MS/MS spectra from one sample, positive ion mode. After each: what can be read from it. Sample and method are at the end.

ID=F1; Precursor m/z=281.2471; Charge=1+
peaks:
[55.054,5] (C4H7+)
[57.034,5] (C3H5O+)
[61.028,5] (C2H5O2+)
[67.054,4] (C5H7+)
[69.033,13] (C4H5O+)
[69.070,7] (C5H9+)
[79.054,5] (C6H7+)
[81.070,9] (C6H9+)
[83.049,7] (C5H7O+)
[85.028,7] (C4H5O2+)
[95.085,7] (C7H11+)
[105.070,5] (C8H9+)
[107.085,17] (C8H11+)
[109.065,5] (C7H9O+)
[133.065,15]
[135.080,16] (C9H11O+)
[151.028,5]
[281.247,100] (C18H33O2+ precursor)
Likely formula C18H32O2 ([M+H]+, ion C18H33O2+). Confidence 0.91. tR 460 s.

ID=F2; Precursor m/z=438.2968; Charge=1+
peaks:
[55.054,10]
[56.050,7]
[57.070,7]
[58.065,5]
[67.054,4]
[69.070,9]
[70.065,5]
[81.070,5] (C6H9+)
[83.085,8] (C6H11+)
[84.081,29] (C5H10N+)
[95.085,4] (C7H11+)
[98.984,9] (H4O4P+)
[155.010,10] (C3H8O5P+)
[266.284,100] (C18H36N+)
[284.294,45] (C18H38NO+)
[364.258,6]
[420.286,37] (C21H43NO5P+ loss of H2O)
[438.297,66] (C21H45NO6P+ precursor)
Level 3: C21H44NO6P | [M+H]+ | LPE O-16:1 or isomer. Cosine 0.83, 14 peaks. tR 457 s.

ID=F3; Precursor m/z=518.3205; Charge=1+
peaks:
[57.070,7] (C4H9+)
[60.081,4] (C3H10N+)
[71.085,4] (C5H11+)
[80.981,4]
[86.096,23] (C5H12N+)
[92.998,5]
[104.107,100] (C5H14NO+)
[140.969,4]
[146.981,12] (C2H5NaO4P+)
[269.740,6]
[330.198,5]
[459.245,37]
[474.574,5]
[518.321,25] (C24H50NNaO7P+ precursor)
[M+Na]+ of LPC 16:0, C24H50NO7P; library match, given at the level the spectrum supports. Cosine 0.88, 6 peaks. tR 450 s.

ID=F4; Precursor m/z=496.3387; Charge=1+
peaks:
[57.070,5] (C4H9+)
[60.081,18] (C3H10N+)
[71.073,6]
[71.085,3]
[86.096,47] (C5H12N+)
[98.984,4]
[104.107,100] (C5H14NO+)
[125.000,28] (C2H6O4P+)
[184.073,94] (C5H15NO4P+)
[478.327,9] (C24H49NO6P+ loss of H2O)
[496.339,40] (C24H51NO7P+ precursor)
Fragments are those of a lysophosphatidylcholine. Mass fits LPC 16:0, C24H50NO7P, as [M+H]+. tR 451 s.

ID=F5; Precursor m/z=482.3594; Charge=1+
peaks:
[60.081,11] (C3H10N+)
[71.073,5]
[86.096,30] (C5H12N+)
[98.984,3]
[104.107,100] (C5H14NO+)
[125.000,16] (C2H6O4P+)
[184.073,18] (C5H15NO4P+)
[482.359,31] (C24H53NO6P+ precursor)
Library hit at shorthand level: LPC O-16:0 | C24H52NO6P | [M+H]+. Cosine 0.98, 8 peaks. tR 460 s.

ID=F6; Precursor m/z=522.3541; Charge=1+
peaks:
[55.054,4]
[60.081,19] (C3H10N+)
[69.070,4]
[71.073,7]
[86.096,52] (C5H12N+)
[88.039,6] (C3H6NO2+)
[98.984,8] (H4O4P+)
[104.107,97] (C5H14NO+)
[106.050,3]
[125.000,27] (C2H6O4P+)
[184.073,100] (C5H15NO4P+)
[337.271,6]
[504.346,9] (C26H51NO6P+ loss of H2O)
[522.354,42] (C26H53NO7P+ precursor)
[M+H]+ of LPC 18:1, C26H52NO7P (rule-based lipid annotation). tR 456 s.

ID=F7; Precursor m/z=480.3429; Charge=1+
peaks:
[60.081,14] (C3H10N+)
[71.073,9]
[86.096,69] (C5H12N+)
[98.984,6] (H4O4P+)
[104.107,82] (C5H14NO+)
[125.000,46] (C2H6O4P+)
[181.026,11] (C5H10O5P+)
[184.073,31] (C5H15NO4P+)
[240.099,8] (C8H19NO5P+)
[339.287,4]
[480.344,100] (C24H51NO6P+ precursor)
The ion is C24H51NO6P+. Confidence 1.00. tR 458 s.

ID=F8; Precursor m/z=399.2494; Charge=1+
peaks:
[53.002,4]
[55.054,32] (C4H7+)
[57.070,100] (C4H9+ (*CCCC))
[59.049,7] (C3H7O+)
[83.086,20] (C6H11+)
[98.984,21] (H4O4P+)
[101.096,39] (C6H13O+ (*CCOCCCC))
[119.085,7] (C9H11+)
[124.999,4]
[143.010,9] (C2H8O5P+)
[199.073,90] (C6H16O5P+)
[243.099,3]
[261.985,3]
[299.161,45] (C12H28O6P+ (*OP(=O)(OCCOCCCC)OCCOCCCC))
[399.249,14] (C18H40O7P+ precursor)
Best structure, with high confidence: Tri(butoxyethyl)phosphate, CCCCOCCOP(=O)(OCCOCCCC)OCCOCCCC (C18H39O7P, [M+H]+). Confidence 0.97. tR 451 s.
Possible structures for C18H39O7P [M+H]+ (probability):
  Tri(butoxyethyl)phosphate, CCCCOCCOP(=O)(OCCOCCCC)OCCOCCCC 0.97
  other 0.03

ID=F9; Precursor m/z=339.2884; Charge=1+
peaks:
[55.054,45] (C4H7+)
[57.034,28] (C3H5O+)
[57.070,20] (C4H9+)
[67.054,47] (C5H7+)
[69.070,50] (C5H9+)
[79.054,13] (C6H7+)
[81.070,56] (C6H9+)
[83.085,35] (C6H11+)
[93.070,23] (C7H9+)
[95.085,64] (C7H11+)
[97.101,17] (C7H13+)
[107.085,11] (C8H11+)
[109.101,27] (C8H13+)
[121.101,16] (C9H13+)
[123.116,10] (C9H15+)
[135.117,13] (C10H15+)
[265.253,12] (C18H33O+ loss of C3H6O2)
[339.289,100] (C21H39O3+ precursor)
Likely formula C21H40O4 ([M+H-H2O]+, ion C21H39O3+). Confidence 0.97. tR 463 s.

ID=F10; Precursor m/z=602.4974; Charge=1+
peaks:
[55.054,31] (C4H7+)
[67.054,69] (C5H7+)
[69.070,40] (C5H9+)
[79.054,23] (C6H7+)
[81.070,100] (C6H9+)
[83.085,26] (C6H11+)
[93.070,31] (C7H9+)
[95.085,85] (C7H11+)
[97.101,19] (C7H13+)
[107.085,22] (C8H11+)
[109.101,45] (C8H13+)
[121.101,25] (C9H13+)
[123.117,19] (C9H15+)
[135.117,22] (C10H15+)
[261.221,18] (C18H29O+)
[279.231,85] (C18H31O2+)
[297.242,65] (C18H33O3+)
[567.461,36] (C34H63O6+ loss of H2O + NH3)
The ion is C34H68NO7+. Confidence 0.94. tR 464 s.

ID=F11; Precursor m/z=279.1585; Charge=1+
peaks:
[57.070,20] (C4H9+)
[67.054,10] (C5H7+)
[69.070,3] (C5H9+)
[79.054,3] (C6H7+)
[81.070,11] (C6H9+)
[95.085,8] (C7H11+)
[109.101,4] (C8H13+)
[121.028,4] (C7H5O2+)
[149.023,100] (C8H5O3+)
Formula C16H22O4, ion [M+H]+. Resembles Dibutyl phthalate (CCCCOC(=O)c1ccccc1C(=O)OCCCC) but not peak for peak; possibly an isomer. The spectrum does not separate it from O=C1CCC2(CC1)OOC1(O2)C2CC3CC(C2)CC1C3. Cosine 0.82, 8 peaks. tR 453 s.

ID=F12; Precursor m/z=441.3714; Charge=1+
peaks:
[67.054,26] (C5H7+)
[79.054,19] (C6H7+)
[81.070,50] (C6H9+)
[93.070,40] (C7H9+)
[95.085,100] (C7H11+)
[105.070,33] (C8H9+)
[107.085,54] (C8H11+)
[109.101,45] (C8H13+)
[119.085,41] (C9H11+)
[121.101,33] (C9H13+)
[133.101,28] (C10H13+)
[135.116,31] (C10H15+)
[147.117,18] (C11H15+)
[149.132,23] (C11H17+)
[161.132,17] (C12H17+)
[203.180,24] (C15H23+)
[423.362,32] (C30H47O+ loss of H2O)
[441.372,40] (C30H49O2+ precursor)
The ion is C30H49O2+. Likely class: Prenol lipids. Confidence 1.00. tR 463 s.

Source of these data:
Organism: Mus musculus
MS platform: Q Exactive
Material: feces
Extract: 70% methanol
Genotype: wild type
Project: BAAT knockout mouse metabolome
Tags: Mouse, bile acid, BAAT
Repository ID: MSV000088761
